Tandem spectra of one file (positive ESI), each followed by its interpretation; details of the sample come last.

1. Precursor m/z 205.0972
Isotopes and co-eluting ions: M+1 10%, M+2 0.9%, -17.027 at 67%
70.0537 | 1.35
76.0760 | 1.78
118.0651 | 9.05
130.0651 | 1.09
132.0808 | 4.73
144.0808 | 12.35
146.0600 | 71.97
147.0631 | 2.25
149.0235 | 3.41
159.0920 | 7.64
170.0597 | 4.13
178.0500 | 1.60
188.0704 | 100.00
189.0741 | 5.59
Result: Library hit: Tryptophan; C11H12N2O2; [M+H]+; NC(Cc1c[nH]c2ccccc12)C(=O)O. Could also be O=C(O)CNCc1c[nH]c2ccccc12. Elutes at 206 s. Collision energy 30.
Assigned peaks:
  m/z 118.0651 C8H8N+ loss of C3H5NO2
  m/z 130.0651 C9H8N+ loss of C2H5NO2
  m/z 132.0808 C9H10N+ loss of C2H3NO2
  m/z 144.0808 C10H10N+ loss of CH3NO2
  m/z 146.0600 C9H8NO+ loss of C2H5NO
  m/z 159.0920 C10H11N2+ loss of CH2O2
  m/z 170.0597 C11H8NO+ loss of H2O + NH3
  m/z 188.0704 C11H10NO2+ loss of NH3

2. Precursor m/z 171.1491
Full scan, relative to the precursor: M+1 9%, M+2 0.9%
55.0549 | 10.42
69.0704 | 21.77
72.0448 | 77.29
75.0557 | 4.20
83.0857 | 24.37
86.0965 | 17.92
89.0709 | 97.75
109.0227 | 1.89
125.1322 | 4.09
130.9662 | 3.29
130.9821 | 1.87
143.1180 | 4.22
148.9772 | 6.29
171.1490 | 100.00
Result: Ion C9H19N2O+, likely [M+H]+ of C9H18N2O; structure open. Confidence 0.88. Elutes at 183 s. Collision energy 30.
Assigned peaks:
  m/z 55.0549 C4H7+ loss of C5H12N2O
  m/z 69.0704 C5H9+ loss of C4H10N2O
  m/z 72.0448 C3H6NO+ loss of C6H13N
  m/z 75.0557 C2H7N2O+ loss of C7H12
  m/z 83.0857 C6H11+ loss of C3H8N2O
  m/z 86.0965 C5H12N+ loss of C4H7NO
  m/z 89.0709 C3H9N2O+ loss of C6H10
  m/z 143.1180 C7H15N2O+ loss of C2H4
  m/z 171.1490 precursor
Structure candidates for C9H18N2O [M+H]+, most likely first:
  3-Cyclohexyl-1,1-dimethylurea, CN(C)C(=O)NC1CCCCC1 (0.27)
  other (0.73)

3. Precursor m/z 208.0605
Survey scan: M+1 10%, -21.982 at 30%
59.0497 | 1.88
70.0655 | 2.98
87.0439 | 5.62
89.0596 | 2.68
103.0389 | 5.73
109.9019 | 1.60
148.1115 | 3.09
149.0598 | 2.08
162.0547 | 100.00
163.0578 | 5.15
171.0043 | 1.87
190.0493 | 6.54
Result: Ion C10H10NO4+, likely [M+H]+ of C10H9NO4; structure open. Confidence 0.89. Elutes at 195 s. Collision energy 30.
Assigned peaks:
  m/z 87.0439 C4H7O2+ loss of C6H3NO2
  m/z 103.0389 C4H7O3+ loss of C6H3NO
  m/z 162.0547 C9H8NO2+ loss of CH2O2
  m/z 190.0493 C10H8NO3+ loss of H2O

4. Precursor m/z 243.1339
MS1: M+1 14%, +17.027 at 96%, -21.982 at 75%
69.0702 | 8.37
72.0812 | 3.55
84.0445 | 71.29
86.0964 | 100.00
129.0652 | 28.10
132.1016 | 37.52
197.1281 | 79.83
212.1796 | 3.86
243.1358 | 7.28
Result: Ion C11H19N2O4+, likely [M+H]+ of C11H18N2O4; structure open. Confidence 0.83. Elutes at 181 s. Collision energy 30.
Assigned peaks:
  m/z 69.0702 C5H9+ loss of C6H10N2O4
  m/z 84.0445 C4H6NO+ loss of C7H13NO3
  m/z 86.0964 C5H12N+ loss of C6H7NO4
  m/z 129.0652 C5H9N2O2+ loss of C6H10O2
  m/z 132.1016 C6H14NO2+ loss of C5H5NO2
  m/z 197.1281 C10H17N2O2+ loss of CH2O2
  m/z 243.1358 precursor
Structure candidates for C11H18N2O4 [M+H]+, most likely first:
  3-(5-butan-2-yl-3,6-dioxopiperazin-2-yl)propanoic acid, CCC(C)C1NC(=O)C(CCC(=O)O)NC1=O (0.05)
  PyroglutamylIsoleucine, CCC(C)C(NC(=O)C1CCC(=O)N1)C(=O)O (0.05)
  Pyroglutamylleucine, CC(C)CC(NC(=O)C1CCC(=O)N1)C(=O)O (0.05)
  other (0.85)

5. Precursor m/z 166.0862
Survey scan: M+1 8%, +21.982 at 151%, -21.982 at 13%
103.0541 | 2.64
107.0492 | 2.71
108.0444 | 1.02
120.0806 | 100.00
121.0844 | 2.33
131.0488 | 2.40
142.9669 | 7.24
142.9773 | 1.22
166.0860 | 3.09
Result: Ion formula C9H12NO2+; adduct and structure open. Confidence 1.00. Elutes at 196 s. Collision energy 30.
Assigned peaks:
  m/z 120.0806 C8H10N+ loss of CH2O2
  m/z 166.0860 precursor

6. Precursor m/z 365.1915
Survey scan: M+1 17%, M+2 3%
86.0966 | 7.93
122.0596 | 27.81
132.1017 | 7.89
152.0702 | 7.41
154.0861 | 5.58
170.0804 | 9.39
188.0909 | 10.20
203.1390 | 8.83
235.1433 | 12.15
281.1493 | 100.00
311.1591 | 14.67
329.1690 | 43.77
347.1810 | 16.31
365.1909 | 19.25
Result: Ion C15H29N2O8+, likely [M+H]+ of C15H28N2O8; structure open. Confidence 0.97. Elutes at 209 s. Collision energy 30.
Assigned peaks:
  m/z 86.0966 C5H12N+
  m/z 122.0596 C7H8NO+
  m/z 132.1017 C6H14NO2+
  m/z 152.0702 C8H10NO2+
  m/z 154.0861 C8H12NO2+
  m/z 170.0804 C8H12NO3+ loss of C7H17NO5
  m/z 188.0909 C8H14NO4+ loss of C7H15NO4
  m/z 203.1390 C9H19N2O3+ loss of C6H10O5
  m/z 235.1433 C13H19N2O2+ loss of C2H10O6
  m/z 281.1493 C14H21N2O4+ loss of CH8O4
  m/z 311.1591 C15H23N2O5+ loss of 3 H2O
  m/z 329.1690 C15H25N2O6+ loss of 2 H2O
  m/z 347.1810 C15H27N2O7+ loss of H2O
  m/z 365.1909 precursor

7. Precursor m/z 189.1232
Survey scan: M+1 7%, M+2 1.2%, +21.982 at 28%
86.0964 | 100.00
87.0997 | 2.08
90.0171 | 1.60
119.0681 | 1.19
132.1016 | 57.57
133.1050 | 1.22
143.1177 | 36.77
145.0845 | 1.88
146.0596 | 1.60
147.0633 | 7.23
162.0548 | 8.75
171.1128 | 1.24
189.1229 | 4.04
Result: Ion C8H17N2O3+, likely [M+H]+ of C8H16N2O3; structure open. Class: Carboxylic acids and derivatives. Confidence 0.97. Elutes at 211 s. Collision energy 30.
Assigned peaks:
  m/z 86.0964 C5H12N+ loss of C3H5NO3
  m/z 132.1016 C6H14NO2+ loss of C2H3NO
  m/z 143.1177 C7H15N2O+ loss of CH2O2
  m/z 189.1229 precursor
Structure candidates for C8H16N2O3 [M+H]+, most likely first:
  Gly-Ile, CCC(C)C(NC(=O)CN)C(=O)O (0.15)
  Gly-Leu, CC(C)CC(NC(=O)CN)C(=O)O (0.12)
  other (0.73)

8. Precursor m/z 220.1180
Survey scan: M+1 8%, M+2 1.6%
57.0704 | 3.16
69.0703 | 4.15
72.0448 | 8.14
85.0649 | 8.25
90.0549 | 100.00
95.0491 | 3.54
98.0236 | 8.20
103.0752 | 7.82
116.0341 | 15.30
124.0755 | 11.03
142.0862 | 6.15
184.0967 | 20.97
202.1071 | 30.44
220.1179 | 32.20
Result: C9H17NO5, seen as [M+H]+. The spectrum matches pantothenic acid, CC(C)(CO)C(O)C(=O)NCCC(=O)O (MSI level 2). Elutes at 194 s. Collision energy 30.
Assigned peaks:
  m/z 57.0704 C4H9+ loss of C5H9NO5
  m/z 69.0703 C5H9+ loss of C4H9NO5
  m/z 72.0448 C3H6NO+ loss of C6H12O4
  m/z 85.0649 C5H9O+ loss of C4H9NO4
  m/z 90.0549 C3H8NO2+ loss of C6H10O3
  m/z 95.0491 C6H7O+ loss of C3H11NO4
  m/z 98.0236 C4H4NO2+ loss of C5H14O3
  m/z 103.0752 C5H11O2+ (*C(O)C(C)(C)CO)
  m/z 116.0341 C4H6NO3+ (*C(=O)NCCC(=O)O)
  m/z 124.0755 C7H10NO+ loss of C2H8O4
  m/z 142.0862 C7H12NO2+ loss of C2H6O3
  m/z 184.0967 C9H14NO3+ loss of 2 H2O
  m/z 202.1071 C9H16NO4+ loss of H2O
  m/z 220.1179 precursor

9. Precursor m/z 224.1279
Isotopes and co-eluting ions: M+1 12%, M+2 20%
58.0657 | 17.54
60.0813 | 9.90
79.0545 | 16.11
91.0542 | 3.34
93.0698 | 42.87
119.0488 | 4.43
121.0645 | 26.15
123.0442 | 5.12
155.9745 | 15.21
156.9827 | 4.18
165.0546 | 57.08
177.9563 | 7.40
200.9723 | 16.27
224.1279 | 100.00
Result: Ion formula C12H18NO3+; adduct and structure open. Confidence 1.00. Elutes at 204 s. Collision energy 30.
Assigned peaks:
  m/z 58.0657 C3H8N+ loss of C9H10O3
  m/z 60.0813 C3H10N+ loss of C9H8O3
  m/z 79.0545 C6H7+ loss of C6H11NO3
  m/z 91.0542 C7H7+ loss of C5H11NO3
  m/z 93.0698 C7H9+ loss of C5H9NO3
  m/z 119.0488 C8H7O+ loss of C4H11NO2
  m/z 121.0645 C8H9O+ loss of C4H9NO2
  m/z 123.0442 C7H7O2+ loss of C5H11NO
  m/z 165.0546 C9H9O3+ loss of C3H9N
  m/z 224.1279 precursor

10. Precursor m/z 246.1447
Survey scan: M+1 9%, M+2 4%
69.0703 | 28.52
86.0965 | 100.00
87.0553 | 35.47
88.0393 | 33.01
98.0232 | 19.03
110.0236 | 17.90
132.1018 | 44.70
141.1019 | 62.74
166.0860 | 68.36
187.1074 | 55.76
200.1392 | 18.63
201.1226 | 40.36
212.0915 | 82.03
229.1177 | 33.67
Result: Ion C10H20N3O4+, likely [M+H]+ of C10H19N3O4; structure open. Confidence 0.97. Elutes at 179 s. Collision energy 30.
Assigned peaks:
  m/z 69.0703 C5H9+ loss of C5H11N3O4
  m/z 86.0965 C5H12N+ loss of C5H8N2O4
  m/z 87.0553 C3H7N2O+ loss of C7H13NO3
  m/z 88.0393 C3H6NO2+ loss of C7H14N2O2
  m/z 98.0232 C4H4NO2+ loss of C6H16N2O2
  m/z 110.0236 C5H4NO2+ loss of C5H16N2O2
  m/z 132.1018 C6H14NO2+ loss of C4H6N2O2
  m/z 141.1019 C7H13N2O+ loss of C3H7NO3
  m/z 166.0860 C9H12NO2+ loss of CH8N2O2
  m/z 187.1074 C8H15N2O3+ loss of C2H5NO
  m/z 200.1392 C9H18N3O2+ loss of CH2O2
  m/z 201.1226 C9H17N2O3+ loss of CH3NO
  m/z 229.1177 C10H17N2O4+ loss of NH3
Structure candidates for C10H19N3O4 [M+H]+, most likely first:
  Asparaginyl-Isoleucine, CCC(C)C(NC(=O)C(N)CC(N)=O)C(=O)O (0.18)
  Asn-Leu, CC(C)CC(NC(=O)C(N)CC(N)=O)C(=O)O (0.04)
  other (0.78)

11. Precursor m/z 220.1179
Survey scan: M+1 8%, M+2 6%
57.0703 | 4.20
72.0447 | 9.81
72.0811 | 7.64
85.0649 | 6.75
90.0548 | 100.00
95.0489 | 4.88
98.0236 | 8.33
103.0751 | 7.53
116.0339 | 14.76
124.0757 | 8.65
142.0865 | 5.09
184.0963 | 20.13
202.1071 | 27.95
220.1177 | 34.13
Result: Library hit: pantothenic acid; C9H17NO5; [M+H]+; CC(C)(CO)C(O)C(=O)NCCC(=O)O. Elutes at 210 s. Collision energy 30.
Assigned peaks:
  m/z 57.0703 C4H9+ loss of C5H9NO5
  m/z 72.0447 C3H6NO+ loss of C6H12O4
  m/z 85.0649 C5H9O+ loss of C4H9NO4
  m/z 90.0548 C3H8NO2+ loss of C6H10O3
  m/z 95.0489 C6H7O+ loss of C3H11NO4
  m/z 98.0236 C4H4NO2+ loss of C5H14O3
  m/z 103.0751 C5H11O2+ (*C(O)C(C)(C)CO)
  m/z 116.0339 C4H6NO3+ (*C(=O)NCCC(=O)O)
  m/z 124.0757 C7H10NO+ loss of C2H8O4
  m/z 142.0865 C7H12NO2+ loss of C2H6O3
  m/z 184.0963 C9H14NO3+ loss of 2 H2O
  m/z 202.1071 C9H16NO4+ loss of H2O
  m/z 220.1177 precursor

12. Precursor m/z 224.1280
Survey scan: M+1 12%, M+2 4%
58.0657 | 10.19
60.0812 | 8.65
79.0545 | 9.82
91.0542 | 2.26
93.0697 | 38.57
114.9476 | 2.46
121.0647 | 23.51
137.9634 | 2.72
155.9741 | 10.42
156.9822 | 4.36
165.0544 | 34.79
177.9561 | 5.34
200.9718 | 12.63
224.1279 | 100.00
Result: Ion formula C12H18NO3+; adduct and structure open. Confidence 1.00. Elutes at 188 s. Collision energy 30.
Assigned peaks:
  m/z 58.0657 C3H8N+ loss of C9H10O3
  m/z 60.0812 C3H10N+ loss of C9H8O3
  m/z 79.0545 C6H7+ loss of C6H11NO3
  m/z 91.0542 C7H7+ loss of C5H11NO3
  m/z 93.0697 C7H9+ loss of C5H9NO3
  m/z 121.0647 C8H9O+ loss of C4H9NO2
  m/z 165.0544 C9H9O3+ loss of C3H9N
  m/z 224.1279 precursor

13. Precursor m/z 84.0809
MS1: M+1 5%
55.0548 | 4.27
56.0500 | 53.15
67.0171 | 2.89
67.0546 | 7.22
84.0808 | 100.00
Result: Ion formula C5H10N+; adduct and structure open. Possibly formed in the source. Confidence 1.00. Elutes at 198 s. Collision energy 30.
Assigned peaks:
  m/z 55.0548 C4H7+ loss of CH3N
  m/z 56.0500 C3H6N+ loss of C2H4
  m/z 67.0546 C5H7+ loss of NH3
  m/z 84.0808 precursor

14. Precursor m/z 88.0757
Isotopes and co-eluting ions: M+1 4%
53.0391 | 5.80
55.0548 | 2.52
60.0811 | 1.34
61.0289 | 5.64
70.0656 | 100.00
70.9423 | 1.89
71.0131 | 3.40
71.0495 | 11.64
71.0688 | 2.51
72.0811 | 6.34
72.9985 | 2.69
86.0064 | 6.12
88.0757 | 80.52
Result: Ion C4H10NO+, likely [M+H]+ of C4H9NO; structure open. Confidence 0.94. Elutes at 186 s. Collision energy 30.
Assigned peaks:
  m/z 53.0391 C4H5+ loss of H2O + NH3
  m/z 70.0656 C4H8N+ loss of H2O
  m/z 71.0495 C4H7O+ loss of NH3
  m/z 88.0757 precursor
Structure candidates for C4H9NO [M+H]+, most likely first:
  3-iminobutan-2-ol, CC(=N)C(C)O (0.13)
  4-iminobutan-2-ol, CC(O)CC=N (0.08)
  4-iminobutan-1-ol, N=CCCCO (0.05)
  other (0.74)

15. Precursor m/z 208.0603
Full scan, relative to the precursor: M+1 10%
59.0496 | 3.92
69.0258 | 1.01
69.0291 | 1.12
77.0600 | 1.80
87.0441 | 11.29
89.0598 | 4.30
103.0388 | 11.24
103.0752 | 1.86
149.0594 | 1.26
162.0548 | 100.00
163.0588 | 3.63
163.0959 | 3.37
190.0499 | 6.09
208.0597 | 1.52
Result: Ion C10H10NO4+, likely [M+H]+ of C10H9NO4; structure open. Confidence 0.98. Elutes at 210 s. Collision energy 30.
Assigned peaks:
  m/z 87.0441 C4H7O2+ loss of C6H3NO2
  m/z 103.0388 C4H7O3+ loss of C6H3NO
  m/z 162.0548 C9H8NO2+ loss of CH2O2
  m/z 190.0499 C10H8NO3+ loss of H2O
  m/z 208.0597 precursor
Structure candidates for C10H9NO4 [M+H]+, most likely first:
  2-(6-hydroxy-2-oxo-1,3-dihydroindol-3-yl)acetic acid, O=C(O)CC1C(=O)Nc2cc(O)ccc21 (0.12)
  2-(7-hydroxy-2-oxo-1,3-dihydroindol-3-yl)acetic acid, O=C(O)CC1C(=O)Nc2c(O)cccc21 (0.06)
  2-(5-hydroxy-2-oxo-1,3-dihydroindol-3-yl)acetic acid, O=C(O)CC1C(=O)Nc2ccc(O)cc21 (in silico) (0.05)
  other (0.77)

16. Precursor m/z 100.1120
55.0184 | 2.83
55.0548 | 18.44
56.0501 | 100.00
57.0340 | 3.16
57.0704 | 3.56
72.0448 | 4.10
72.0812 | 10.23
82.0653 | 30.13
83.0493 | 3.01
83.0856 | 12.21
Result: Ion C6H14N+, likely [M+H]+ of C6H13N; structure open. Confidence 0.97. Elutes at 206 s. Collision energy 30.
Assigned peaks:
  m/z 55.0548 C4H7+ loss of C2H7N
  m/z 56.0501 C3H6N+ loss of C3H8
  m/z 72.0812 C4H10N+ loss of C2H4
  m/z 83.0856 C6H11+ loss of NH3
Structure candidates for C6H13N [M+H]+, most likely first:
  Cyclohexylamine, NC1CCCCC1 (0.44)
  other (0.56)

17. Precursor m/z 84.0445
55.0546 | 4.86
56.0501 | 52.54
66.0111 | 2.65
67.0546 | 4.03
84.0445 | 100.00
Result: Ion formula C4H6NO+; adduct and structure open. Possibly formed in the source. Confidence 0.99. Elutes at 192 s. Collision energy 30.
Assigned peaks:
  m/z 56.0501 C3H6N+ loss of CO
  m/z 84.0445 precursor

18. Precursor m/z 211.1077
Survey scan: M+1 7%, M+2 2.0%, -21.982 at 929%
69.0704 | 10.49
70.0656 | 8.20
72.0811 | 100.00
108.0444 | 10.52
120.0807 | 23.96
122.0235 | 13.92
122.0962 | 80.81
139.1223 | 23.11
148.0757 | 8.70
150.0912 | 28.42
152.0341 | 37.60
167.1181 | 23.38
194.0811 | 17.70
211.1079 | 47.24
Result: Ion C10H15N2O3+, likely [M+H]+ of C10H14N2O3; structure open. Confidence 0.90. Elutes at 181 s. Collision energy 30.
Assigned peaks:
  m/z 69.0704 C5H9+ loss of C5H6N2O3
  m/z 70.0656 C4H8N+ loss of C6H7NO3
  m/z 72.0811 C4H10N+ loss of C6H5NO3
  m/z 108.0444 C6H6NO+ loss of C4H9NO2
  m/z 120.0807 C8H10N+ loss of C2H5NO3
  m/z 122.0235 C6H4NO2+ loss of C4H11NO
  m/z 122.0962 C8H12N+ loss of C2H3NO3
  m/z 139.1223 C8H15N2+ loss of C2O3
  m/z 148.0757 C9H10NO+ loss of CH5NO2
  m/z 150.0912 C9H12NO+ loss of CH3NO2
  m/z 152.0341 C7H6NO3+ loss of C3H9N
  m/z 167.1181 C9H15N2O+ loss of CO2
  m/z 194.0811 C10H12NO3+ loss of NH3
  m/z 211.1079 precursor
Structure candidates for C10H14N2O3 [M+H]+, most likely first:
  NCCCCn1c(C=O)ccc1C(=O)O (in silico) (0.12)
  other (0.88)

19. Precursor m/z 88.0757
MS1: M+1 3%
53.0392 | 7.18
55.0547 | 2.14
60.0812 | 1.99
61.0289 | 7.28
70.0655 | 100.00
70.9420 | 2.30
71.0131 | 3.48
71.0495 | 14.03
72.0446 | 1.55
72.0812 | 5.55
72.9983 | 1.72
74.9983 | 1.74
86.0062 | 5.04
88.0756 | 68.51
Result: Ion C4H10NO+, likely [M+H]+ of C4H9NO; structure open. Confidence 0.94. Elutes at 201 s. Collision energy 30.
Assigned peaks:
  m/z 53.0392 C4H5+ loss of H2O + NH3
  m/z 70.0655 C4H8N+ loss of H2O
  m/z 71.0495 C4H7O+ loss of NH3
  m/z 88.0756 precursor
Structure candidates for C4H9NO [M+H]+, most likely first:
  3-iminobutan-2-ol, CC(=N)C(C)O (0.13)
  4-iminobutan-2-ol, CC(O)CC=N (0.08)
  4-iminobutan-1-ol, N=CCCCO (0.05)
  other (0.74)

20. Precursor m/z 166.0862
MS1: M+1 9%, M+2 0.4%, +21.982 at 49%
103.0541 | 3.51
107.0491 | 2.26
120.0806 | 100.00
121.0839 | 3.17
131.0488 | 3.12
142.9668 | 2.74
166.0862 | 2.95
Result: Ion formula C9H12NO2+; adduct and structure open. Confidence 1.00. Elutes at 181 s. Collision energy 30.
Assigned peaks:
  m/z 120.0806 C8H10N+ loss of CH2O2
  m/z 166.0862 precursor

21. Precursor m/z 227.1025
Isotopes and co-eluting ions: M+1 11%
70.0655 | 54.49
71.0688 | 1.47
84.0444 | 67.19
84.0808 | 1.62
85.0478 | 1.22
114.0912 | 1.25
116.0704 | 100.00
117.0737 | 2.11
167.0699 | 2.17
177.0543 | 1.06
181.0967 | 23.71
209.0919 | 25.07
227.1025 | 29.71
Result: [M+H]+ of PyroGlu-Pro (C10H14N2O4); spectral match. O=C1CCC(C(=O)N2CCCC2C(=O)O)N1. Elutes at 192 s. Collision energy 30.
Assigned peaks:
  m/z 70.0655 C4H8N+ pyrrolinium (proline/pyrrolidine immonium)
  m/z 84.0444 C4H6NO+ (*C1CCC(=O)N1)
  m/z 84.0808 C5H10N+ loss of C5H5NO4
  m/z 116.0704 C5H10NO2+ loss of C5H5NO2
  m/z 167.0699 C9H11O3+ loss of CH4N2O
  m/z 181.0967 C9H13N2O2+ loss of CH2O2
  m/z 209.0919 C10H13N2O3+ loss of H2O
  m/z 227.1025 precursor

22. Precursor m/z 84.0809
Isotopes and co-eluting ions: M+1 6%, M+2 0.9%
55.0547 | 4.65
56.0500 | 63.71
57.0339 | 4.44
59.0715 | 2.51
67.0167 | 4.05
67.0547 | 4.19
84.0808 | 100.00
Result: Ion formula C5H10N+; adduct and structure open. Possibly formed in the source. Confidence 1.00. Elutes at 182 s. Collision energy 30.
Assigned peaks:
  m/z 55.0547 C4H7+ loss of CH3N
  m/z 56.0500 C3H6N+ loss of C2H4
  m/z 67.0547 C5H7+ loss of NH3
  m/z 84.0808 precursor

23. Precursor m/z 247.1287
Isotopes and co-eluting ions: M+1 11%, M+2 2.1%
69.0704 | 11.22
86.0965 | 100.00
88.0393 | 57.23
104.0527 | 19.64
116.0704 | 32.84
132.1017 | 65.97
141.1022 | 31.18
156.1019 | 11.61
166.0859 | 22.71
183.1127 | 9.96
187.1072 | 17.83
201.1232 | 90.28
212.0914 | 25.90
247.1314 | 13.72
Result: C10H18N2O5, seen as [M+H]+. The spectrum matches aspartylleucine, CC(C)CC(NC(=O)C(N)CC(=O)O)C(=O)O (MSI level 2). Regioisomers cannot be ruled out by MS2. Elutes at 205 s. Collision energy 30.
Assigned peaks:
  m/z 69.0704 C5H9+ loss of C5H10N2O5
  m/z 86.0965 C5H12N+ loss of C5H7NO5
  m/z 88.0393 C3H6NO2+ loss of C7H13NO3
  m/z 116.0704 C5H10NO2+ loss of C5H9NO3
  m/z 132.1017 C6H14NO2+ loss of C4H5NO3
  m/z 141.1022 C7H13N2O+ loss of C3H6O4
  m/z 156.1019 C8H14NO2+ loss of C2H5NO3
  m/z 166.0859 C9H12NO2+ loss of CH7NO3
  m/z 183.1127 C9H15N2O2+ loss of CH2O2 + H2O
  m/z 187.1072 C8H15N2O3+ loss of C2H4O2
  m/z 201.1232 C9H17N2O3+ loss of CH2O2
  m/z 212.0914 C10H14NO4+ loss of H2O + NH3
  m/z 247.1314 precursor

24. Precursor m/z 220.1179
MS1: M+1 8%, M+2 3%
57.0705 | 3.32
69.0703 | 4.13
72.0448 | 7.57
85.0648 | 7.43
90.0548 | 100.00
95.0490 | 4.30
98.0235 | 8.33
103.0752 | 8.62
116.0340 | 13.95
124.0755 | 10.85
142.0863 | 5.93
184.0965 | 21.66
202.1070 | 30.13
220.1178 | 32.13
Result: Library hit: pantothenic acid; C9H17NO5; [M+H]+; CC(C)(CO)C(O)C(=O)NCCC(=O)O. Stereochemistry is not determined. Elutes at 179 s. Collision energy 30.
Assigned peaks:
  m/z 57.0705 C4H9+ loss of C5H9NO5
  m/z 69.0703 C5H9+ loss of C4H9NO5
  m/z 72.0448 C3H6NO+ loss of C6H12O4
  m/z 85.0648 C5H9O+ loss of C4H9NO4
  m/z 90.0548 C3H8NO2+ loss of C6H10O3
  m/z 95.0490 C6H7O+ loss of C3H11NO4
  m/z 98.0235 C4H4NO2+ loss of C5H14O3
  m/z 103.0752 C5H11O2+ (*C(O)C(C)(C)CO)
  m/z 116.0340 C4H6NO3+ (*C(=O)NCCC(=O)O)
  m/z 124.0755 C7H10NO+ loss of C2H8O4
  m/z 142.0863 C7H12NO2+ loss of C2H6O3
  m/z 184.0965 C9H14NO3+ loss of 2 H2O
  m/z 202.1070 C9H16NO4+ loss of H2O
  m/z 220.1178 precursor

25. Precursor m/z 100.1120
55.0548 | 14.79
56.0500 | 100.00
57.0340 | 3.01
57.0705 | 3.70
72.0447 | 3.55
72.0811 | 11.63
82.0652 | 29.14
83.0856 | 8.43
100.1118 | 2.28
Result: Ion C6H14N+, likely [M+H]+ of C6H13N; structure open. Confidence 0.97. Elutes at 190 s. Collision energy 30.
Assigned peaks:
  m/z 55.0548 C4H7+ loss of C2H7N
  m/z 56.0500 C3H6N+ loss of C3H8
  m/z 72.0811 C4H10N+ loss of C2H4
  m/z 83.0856 C6H11+ loss of NH3
  m/z 100.1118 precursor
Structure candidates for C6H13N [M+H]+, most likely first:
  Cyclohexylamine, NC1CCCCC1 (0.43)
  other (0.57)

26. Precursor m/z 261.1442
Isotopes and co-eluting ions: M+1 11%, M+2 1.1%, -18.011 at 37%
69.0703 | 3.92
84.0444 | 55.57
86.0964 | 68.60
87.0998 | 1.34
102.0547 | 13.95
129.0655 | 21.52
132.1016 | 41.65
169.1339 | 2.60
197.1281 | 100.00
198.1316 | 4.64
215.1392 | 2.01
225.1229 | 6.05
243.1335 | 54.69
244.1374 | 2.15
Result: Ion C11H21N2O5+, likely [M+H]+ of C11H20N2O5; structure open. Confidence 0.99. Elutes at 202 s. Collision energy 30.
Assigned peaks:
  m/z 84.0444 C4H6NO+ loss of C7H15NO4
  m/z 86.0964 C5H12N+ loss of C6H9NO5
  m/z 102.0547 C4H8NO2+ loss of C7H13NO3
  m/z 129.0655 C5H9N2O2+ loss of C6H12O3
  m/z 132.1016 C6H14NO2+ loss of C5H7NO3
  m/z 197.1281 C10H17N2O2+ loss of CH2O2 + H2O
  m/z 225.1229 C11H17N2O3+ loss of 2 H2O
  m/z 243.1335 C11H19N2O4+ loss of H2O
Structure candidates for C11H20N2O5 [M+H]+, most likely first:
  glutamylisoleucine, CCC(C)C(NC(=O)C(N)CCC(=O)O)C(=O)O (0.43)
  Glu-Leu, CC(C)CC(NC(=O)C(N)CCC(=O)O)C(=O)O (0.03)
  gamma-Glu-Ile, CCC(C)C(NC(=O)CCC(N)C(=O)O)C(=O)O (0.03)
  other (0.51)

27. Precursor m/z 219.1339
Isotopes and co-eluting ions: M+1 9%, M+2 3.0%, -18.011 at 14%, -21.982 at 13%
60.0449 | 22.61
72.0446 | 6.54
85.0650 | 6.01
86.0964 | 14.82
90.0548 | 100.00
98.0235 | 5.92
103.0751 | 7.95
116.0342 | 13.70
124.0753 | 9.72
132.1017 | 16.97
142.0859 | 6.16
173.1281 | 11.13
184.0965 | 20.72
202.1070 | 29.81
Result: Ion C9H19N2O4+, likely [M+H]+ of C9H18N2O4; structure open. Confidence 0.96. Elutes at 181 s. Collision energy 30.
Assigned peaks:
  m/z 60.0449 C2H6NO+ loss of C7H13NO3
  m/z 72.0446 C3H6NO+ loss of C6H13NO3
  m/z 85.0650 C5H9O+ loss of C4H10N2O3
  m/z 86.0964 C5H12N+ loss of C4H7NO4
  m/z 90.0548 C3H8NO2+ loss of C6H11NO2
  m/z 98.0235 C4H4NO2+ loss of C5H15NO2
  m/z 103.0751 C5H11O2+ loss of C4H8N2O2
  m/z 116.0342 C4H6NO3+ loss of C5H13NO
  m/z 124.0753 C7H10NO+ loss of C2H9NO3
  m/z 132.1017 C6H14NO2+ loss of C3H5NO2
  m/z 142.0859 C7H12NO2+ loss of C2H7NO2
  m/z 173.1281 C8H17N2O2+ loss of CH2O2
  m/z 184.0965 C9H14NO3+ loss of H2O + NH3
  m/z 202.1070 C9H16NO4+ loss of NH3
Structure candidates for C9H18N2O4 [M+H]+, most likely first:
  Pantothenamide, CC(C)(CO)C(O)C(=O)NCCC(N)=O (0.47)
  CC(C)(CN)C(O)C(=O)NCCC(=O)O (0.04)
  other (0.49)

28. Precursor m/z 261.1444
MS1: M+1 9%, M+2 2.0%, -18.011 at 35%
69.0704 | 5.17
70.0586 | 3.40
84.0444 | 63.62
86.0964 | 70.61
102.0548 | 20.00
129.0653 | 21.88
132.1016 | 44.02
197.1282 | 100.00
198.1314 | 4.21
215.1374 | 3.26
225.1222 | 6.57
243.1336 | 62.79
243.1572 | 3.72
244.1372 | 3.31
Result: Ion C11H21N2O5+, likely [M+H]+ of C11H20N2O5; structure open. Confidence 0.99. Elutes at 186 s. Collision energy 30.
Assigned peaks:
  m/z 69.0704 C5H9+ loss of C6H12N2O5
  m/z 84.0444 C4H6NO+ loss of C7H15NO4
  m/z 86.0964 C5H12N+ loss of C6H9NO5
  m/z 102.0548 C4H8NO2+ loss of C7H13NO3
  m/z 129.0653 C5H9N2O2+ loss of C6H12O3
  m/z 132.1016 C6H14NO2+ loss of C5H7NO3
  m/z 197.1282 C10H17N2O2+ loss of CH2O2 + H2O
  m/z 225.1222 C11H17N2O3+ loss of 2 H2O
  m/z 243.1336 C11H19N2O4+ loss of H2O
Structure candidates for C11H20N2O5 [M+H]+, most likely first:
  glutamylisoleucine, CCC(C)C(NC(=O)C(N)CCC(=O)O)C(=O)O (0.43)
  Glu-Leu, CC(C)CC(NC(=O)C(N)CCC(=O)O)C(=O)O (0.03)
  gamma-Glu-Ile, CCC(C)C(NC(=O)CCC(N)C(=O)O)C(=O)O (0.03)
  other (0.51)

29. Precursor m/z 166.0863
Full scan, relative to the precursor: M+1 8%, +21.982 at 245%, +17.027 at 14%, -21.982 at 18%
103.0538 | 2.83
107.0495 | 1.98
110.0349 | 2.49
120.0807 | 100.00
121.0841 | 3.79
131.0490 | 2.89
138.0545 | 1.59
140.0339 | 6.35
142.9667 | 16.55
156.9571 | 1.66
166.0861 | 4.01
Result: Ion formula C9H12NO2+; adduct and structure open. Confidence 1.00. Elutes at 212 s. Collision energy 30.
Assigned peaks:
  m/z 120.0807 C8H10N+ loss of CH2O2
  m/z 166.0861 precursor

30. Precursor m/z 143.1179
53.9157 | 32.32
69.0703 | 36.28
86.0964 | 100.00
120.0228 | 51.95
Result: Ion formula C7H15N2O+; adduct and structure open. Confidence 0.96. Elutes at 177 s. Collision energy 30.
Assigned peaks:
  m/z 69.0703 C5H9+ loss of C2H6N2O
  m/z 86.0964 C5H12N+ loss of C2H3NO

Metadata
Mass spectrometer: Thermo Scientific Q Exactive Plus
